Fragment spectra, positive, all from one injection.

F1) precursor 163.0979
strong (>30%): 54.0344 [C3H4N+] 81.0449 [C4H5N2+] 82.0527 122.0716 [C6H8N3+] 123.0794 [C6H9N3+•] 163.0982 [C8H11N4+ (precursor)]
medium (5-30%): 121.0638 136.0880 [C7H10N3+] 140.0821
weak (<5%): 105.0340
Call: The ion is C8H11N4+. RT 636 s.

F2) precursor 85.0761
strong (>30%): 68.0498 [C4H6N+] 85.0762 [C4H9N2+ (precursor)]
medium (5-30%): 56.0248 56.0499 [C3H6N+] 58.0656 [C3H8N+]
weak (<5%): 54.0709
Call: The ion is C4H9N2+. RT 636 s.

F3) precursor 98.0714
strong (>30%): 57.0453 [C2H5N2+] 81.0449 [C4H5N2+] 98.0714 [C4H8N3+ (precursor)]
medium (5-30%): 54.0344 [C3H4N+] 82.0482 82.0653
weak (<5%): 55.0377 56.0500 59.0609 71.0607
Call: The ion is C4H8N3+. RT 636 s.

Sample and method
Species: Homo sapiens
Instrument: Q Exactive
Study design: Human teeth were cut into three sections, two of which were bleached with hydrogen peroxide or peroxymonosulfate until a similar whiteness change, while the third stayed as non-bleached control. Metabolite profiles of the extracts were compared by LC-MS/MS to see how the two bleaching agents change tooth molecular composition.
Sample metadata: material: tooth crown (enamel and dentin); method: C18 LC-MS/MS positive mode DDA, Q Exactive; treatment: hydrogen peroxide bleaching
Title: phase 3 300 human teeth samples
Keywords: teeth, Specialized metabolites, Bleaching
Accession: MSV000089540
